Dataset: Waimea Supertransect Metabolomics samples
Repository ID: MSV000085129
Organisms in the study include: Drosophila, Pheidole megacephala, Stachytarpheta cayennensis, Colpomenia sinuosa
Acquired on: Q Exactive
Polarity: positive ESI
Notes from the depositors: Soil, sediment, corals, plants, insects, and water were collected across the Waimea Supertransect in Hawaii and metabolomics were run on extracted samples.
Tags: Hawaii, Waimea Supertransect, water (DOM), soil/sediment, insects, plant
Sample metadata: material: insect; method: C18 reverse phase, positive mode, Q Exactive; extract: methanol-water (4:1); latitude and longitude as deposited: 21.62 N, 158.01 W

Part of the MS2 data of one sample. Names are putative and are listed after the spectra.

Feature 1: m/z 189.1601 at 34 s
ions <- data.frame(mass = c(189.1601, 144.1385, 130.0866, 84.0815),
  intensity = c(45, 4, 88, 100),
  ion = c("precursor", "C8H18NO+ (loss of CH3NO)", "C6H12NO2+ (loss of C3H9N)", "C5H10N+"))
Feature 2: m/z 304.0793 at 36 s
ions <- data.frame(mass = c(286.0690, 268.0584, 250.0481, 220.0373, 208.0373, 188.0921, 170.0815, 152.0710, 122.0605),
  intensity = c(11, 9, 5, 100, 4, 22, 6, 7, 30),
  ion = c("C8H17NO8P+ (loss of H2O)", "C8H15NO7P+ (loss of 2 H2O)", "C8H13NO6P+ (loss of 3 H2O)", "C7H11NO5P+ (loss of CH8O4)", "C6H11NO5P+ (loss of C2H8O4)", NA, NA, "C8H10NO2+", "C7H8NO+"))
Feature 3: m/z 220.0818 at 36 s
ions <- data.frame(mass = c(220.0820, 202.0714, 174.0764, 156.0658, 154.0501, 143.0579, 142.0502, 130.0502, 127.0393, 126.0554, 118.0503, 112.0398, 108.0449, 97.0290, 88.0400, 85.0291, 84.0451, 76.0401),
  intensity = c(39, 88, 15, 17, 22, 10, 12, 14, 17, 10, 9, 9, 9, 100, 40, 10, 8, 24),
  ion = c("precursor", "C8H12NO5+ (loss of H2O)", "C7H12NO4+ (loss of CH2O2)", "C7H10NO3+ (loss of CH2O2 + H2O)", "C7H8NO3+ (loss of CH6O3)", NA, "C6H8NO3+ (loss of C2H6O3)", "C5H8NO3+ (loss of C3H6O3)", "C6H7O3+ (loss of C2H7NO3)", "C6H8NO2+ (loss of C2H6O4)", "C4H8NO3+", "C5H6NO2+", "C6H6NO+", "C5H5O2+", "C3H6NO2+", "C4H5O2+", "C4H6NO+", "C2H6NO2+"))
Feature 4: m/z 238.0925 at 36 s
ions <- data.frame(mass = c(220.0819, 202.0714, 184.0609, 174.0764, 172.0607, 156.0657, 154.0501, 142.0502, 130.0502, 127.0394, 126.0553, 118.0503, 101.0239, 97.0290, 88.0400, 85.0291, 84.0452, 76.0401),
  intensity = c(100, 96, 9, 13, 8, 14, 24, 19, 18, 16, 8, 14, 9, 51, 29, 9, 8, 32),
  ion = c("C8H14NO6+ (loss of H2O)", "C8H12NO5+ (loss of 2 H2O)", "C8H10NO4+ (loss of 3 H2O)", "C7H12NO4+ (loss of CH2O2 + H2O)", "C7H10NO4+ (loss of CH6O3)", "C7H10NO3+ (loss of CH6O4)", "C7H8NO3+ (loss of CH8O4)", "C6H8NO3+ (loss of C2H8O4)", "C5H8NO3+", "C6H7O3+", "C6H8NO2+", "C4H8NO3+", "C4H5O3+", "C5H5O2+", "C3H6NO2+", "C4H5O2+", "C4H6NO+", "C2H6NO2+"))
Feature 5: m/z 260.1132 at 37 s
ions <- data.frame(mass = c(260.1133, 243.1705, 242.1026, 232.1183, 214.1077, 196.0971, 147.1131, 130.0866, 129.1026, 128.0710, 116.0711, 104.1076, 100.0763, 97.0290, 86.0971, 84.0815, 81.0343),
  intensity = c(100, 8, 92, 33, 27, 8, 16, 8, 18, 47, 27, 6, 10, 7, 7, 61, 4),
  ion = c("precursor", NA, "C11H16NO5+ (loss of H2O)", "C10H18NO5+ (loss of CO)", "C10H16NO4+ (loss of CH2O2)", "C10H14NO3+ (loss of CH2O2 + H2O)", NA, "C6H12NO2+", NA, "C6H10NO2+", "C5H10NO2+", "C5H14NO+", "C5H10NO+", "C5H5O2+", "C5H12N+", "C5H10N+", "C5H5O+"))

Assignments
1 (189.1601): Composition C9H21N2O2+; not identified further. Estimated probability 1.00.
2 (304.0793): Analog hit: a known compound | O=CC(NCC(O)COP(=O)(O)O)C(O)C(O)C(O)CO | [M+H]+ | delta -30.0106 | -CH2O. So [M+H]+ of C8H18NO9P. The formula is firmer than the structure.
3 (220.0818): Composition C8H14NO6+; not identified further. Class: Carboxylic acids and derivatives. Estimated probability 1.00.
4 (238.0925): C8H16NO7+; most likely C8H15NO7 as [M+H]+. No structure assigned. Class: Carboxylic acids and derivatives.
5 (260.1132): Composition C11H18NO6+; not identified further. Estimated probability 1.00.
